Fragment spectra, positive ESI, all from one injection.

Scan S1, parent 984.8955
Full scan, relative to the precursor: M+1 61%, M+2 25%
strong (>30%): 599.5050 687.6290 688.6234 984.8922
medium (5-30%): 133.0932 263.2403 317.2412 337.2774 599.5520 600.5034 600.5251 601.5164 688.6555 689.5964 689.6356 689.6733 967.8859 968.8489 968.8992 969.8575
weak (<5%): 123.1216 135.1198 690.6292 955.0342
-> Composition C63H118NO6+; not identified further. It comes off at 10.5 min. CE 20.
Assigned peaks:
984.8922 C63H118NO6+ (precursor)
688.6555 C45H86NO3+
688.6234 C44H82NO4+
687.6290 C45H83O4+
601.5164 C39H69O4+
600.5034 C38H66NO4+
599.5050 C39H67O4+

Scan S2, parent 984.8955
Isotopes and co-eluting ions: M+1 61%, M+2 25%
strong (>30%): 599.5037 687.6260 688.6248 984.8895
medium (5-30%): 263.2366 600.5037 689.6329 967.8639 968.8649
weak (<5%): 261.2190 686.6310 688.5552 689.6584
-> Composition C63H118NO6+; not identified further. It comes off at 10.5 min. CE 20.
Assigned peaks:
984.8895 C63H118NO6+ (precursor)
967.8639 C63H115O6+
688.6248 C44H82NO4+
687.6260 C45H83O4+
600.5037 C38H66NO4+
599.5037 C39H67O4+
263.2366 C18H31O+

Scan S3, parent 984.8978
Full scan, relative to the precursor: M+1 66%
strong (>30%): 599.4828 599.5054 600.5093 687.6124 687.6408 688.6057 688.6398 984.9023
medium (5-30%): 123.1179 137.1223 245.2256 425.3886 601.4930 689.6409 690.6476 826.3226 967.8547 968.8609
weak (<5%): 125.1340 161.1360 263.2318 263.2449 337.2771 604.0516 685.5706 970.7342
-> Composition C63H118NO6+; not identified further. Likely class: Glycerolipids. It comes off at 10.5 min. CE 20.
Assigned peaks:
984.9023 C63H118NO6+ (precursor)
968.8609 C62H114NO6+
688.6398 C41H86NO6+
599.5054 C39H67O4+
245.2256 C18H29+
123.1179 C9H15+

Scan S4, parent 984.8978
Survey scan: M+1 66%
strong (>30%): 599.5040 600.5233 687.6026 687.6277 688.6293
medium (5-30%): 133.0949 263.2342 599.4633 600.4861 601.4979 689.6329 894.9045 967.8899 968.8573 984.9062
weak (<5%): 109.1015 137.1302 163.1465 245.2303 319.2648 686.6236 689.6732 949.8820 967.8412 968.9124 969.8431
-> Composition C63H118NO6+; not identified further. It comes off at 10.5 min. CE 20.
Assigned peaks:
984.9062 C63H118NO6+ (precursor)
968.8573 C62H114NO6+
894.9045 C61H116NO2+
688.6293 C44H82NO4+
687.6277 C45H83O4+
600.5233 C35H70NO6+
599.5040 C39H67O4+
109.1015 C8H13+

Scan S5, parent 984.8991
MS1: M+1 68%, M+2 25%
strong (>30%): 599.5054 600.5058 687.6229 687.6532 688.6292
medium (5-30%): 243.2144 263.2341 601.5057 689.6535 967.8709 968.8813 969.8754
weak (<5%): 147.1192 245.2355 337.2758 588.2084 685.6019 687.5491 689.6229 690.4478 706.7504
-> Composition C63H118NO6+; not identified further. It comes off at 10.5 min. CE 20.
Assigned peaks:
967.8709 C63H115O6+
688.6292 C44H82NO4+
687.6532 C42H87O6+
687.6229 C45H83O4+
599.5054 C39H67O4+
337.2758 C21H37O3+

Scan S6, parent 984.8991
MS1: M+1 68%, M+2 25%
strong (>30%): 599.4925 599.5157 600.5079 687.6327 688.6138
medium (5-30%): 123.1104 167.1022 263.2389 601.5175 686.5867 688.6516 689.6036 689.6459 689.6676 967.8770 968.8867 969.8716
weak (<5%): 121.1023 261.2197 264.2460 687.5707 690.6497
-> Composition C63H118NO6+; not identified further. It comes off at 10.5 min. CE 20.
Assigned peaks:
967.8770 C63H115O6+
689.6459 C45H85O4+
689.6036 C44H81O5+
687.6327 C45H83O4+
263.2389 C18H31O+
261.2197 C18H29O+

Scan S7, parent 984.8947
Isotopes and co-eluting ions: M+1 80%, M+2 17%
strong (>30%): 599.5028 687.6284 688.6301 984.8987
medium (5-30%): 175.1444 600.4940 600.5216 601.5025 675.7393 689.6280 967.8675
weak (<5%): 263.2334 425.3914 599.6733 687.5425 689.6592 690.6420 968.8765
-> Composition C63H118NO6+; not identified further. It comes off at 10.5 min. CE 20.
Assigned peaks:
984.8987 C63H118NO6+ (precursor)
967.8675 C63H115O6+
687.6284 C45H83O4+
675.7393 C47H95O+
600.5216 C35H70NO6+
600.4940 C38H66NO4+
599.5028 C39H67O4+

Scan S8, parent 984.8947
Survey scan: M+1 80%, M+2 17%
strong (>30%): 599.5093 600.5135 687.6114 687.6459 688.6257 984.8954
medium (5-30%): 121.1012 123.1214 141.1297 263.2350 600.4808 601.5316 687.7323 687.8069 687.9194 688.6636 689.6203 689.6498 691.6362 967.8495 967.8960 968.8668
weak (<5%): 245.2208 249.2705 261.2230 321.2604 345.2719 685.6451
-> Composition C63H118NO6+; not identified further. Likely class: Glycerolipids. It comes off at 10.5 min. CE 20.
Assigned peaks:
984.8954 C63H118NO6+ (precursor)
968.8668 C62H114NO6+
689.6498 C45H85O4+
688.6636 C45H86NO3+
688.6257 C44H82NO4+
687.7323 C48H95O+
687.6459 C42H87O6+
685.6451 C46H85O3+
263.2350 C18H31O+
121.1012 C9H13+

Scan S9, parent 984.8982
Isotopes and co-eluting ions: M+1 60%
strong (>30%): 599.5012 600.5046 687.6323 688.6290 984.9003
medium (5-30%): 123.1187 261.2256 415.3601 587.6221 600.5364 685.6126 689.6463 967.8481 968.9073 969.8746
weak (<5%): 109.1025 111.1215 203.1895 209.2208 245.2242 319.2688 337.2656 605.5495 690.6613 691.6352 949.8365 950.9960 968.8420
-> Composition C63H118NO6+; not identified further. Likely class: Glycerolipids. It comes off at 10.5 min. CE 20.
Assigned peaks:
984.9003 C63H118NO6+ (precursor)
689.6463 C45H85O4+
688.6290 C44H82NO4+
687.6323 C45H83O4+
685.6126 C45H81O4+
600.5364 C39H70NO3+
599.5012 C39H67O4+
415.3601 C28H47O2+
109.1025 C8H13+

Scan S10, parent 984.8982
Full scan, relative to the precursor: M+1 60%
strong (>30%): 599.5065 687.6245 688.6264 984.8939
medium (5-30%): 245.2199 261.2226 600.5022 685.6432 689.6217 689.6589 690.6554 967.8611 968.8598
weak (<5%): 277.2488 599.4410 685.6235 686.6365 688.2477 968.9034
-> Composition C63H118NO6+; not identified further. It comes off at 10.5 min. CE 20.
Assigned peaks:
984.8939 C63H118NO6+ (precursor)
968.8598 C62H114NO6+
967.8611 C63H115O6+
688.6264 C44H82NO4+
687.6245 C45H83O4+
600.5022 C38H66NO4+
599.5065 C39H67O4+
261.2226 C18H29O+

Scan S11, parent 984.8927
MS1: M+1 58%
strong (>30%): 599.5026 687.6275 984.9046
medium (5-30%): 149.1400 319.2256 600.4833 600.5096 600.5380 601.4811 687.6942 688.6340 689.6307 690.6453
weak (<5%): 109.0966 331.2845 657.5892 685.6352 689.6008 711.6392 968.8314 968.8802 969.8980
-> Lipid: TG 60:4 (C63H114O6, [M+NH4]+). It comes off at 10.5 min. CE 20.
Assigned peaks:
984.9046 C63H118NO6+ (precursor)
690.6453 C44H84NO4+
687.6275 C45H83O4+
601.4811 C38H65O5+
600.5380 C39H70NO3+
599.5026 C39H67O4+
319.2256 C20H31O3+

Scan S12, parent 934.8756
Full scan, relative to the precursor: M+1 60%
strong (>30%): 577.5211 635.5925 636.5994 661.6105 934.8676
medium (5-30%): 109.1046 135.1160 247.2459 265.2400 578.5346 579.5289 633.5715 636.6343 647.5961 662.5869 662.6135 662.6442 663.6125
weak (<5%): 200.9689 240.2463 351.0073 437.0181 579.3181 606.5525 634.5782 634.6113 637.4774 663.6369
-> Level 3: TG 56:1 | C59H112O6 | [M+NH4]+. It comes off at 10.7 min. CE 20.
Assigned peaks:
662.6442 C43H84NO3+
661.6105 C43H81O4+
647.5961 C42H79O4+
636.6343 C41H82NO3+
635.5925 C41H79O4+
634.6113 C41H80NO3+
634.5782 C40H76NO4+
577.5211 C37H69O4+
135.1160 C10H15+

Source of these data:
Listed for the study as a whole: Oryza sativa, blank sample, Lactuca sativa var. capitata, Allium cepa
Acquired on: Waters Xevo G2 Q-Tof
Sample: tissue: seed; organism: Hordeum vulgare; cultivar: Rokujo oomugi
Dataset: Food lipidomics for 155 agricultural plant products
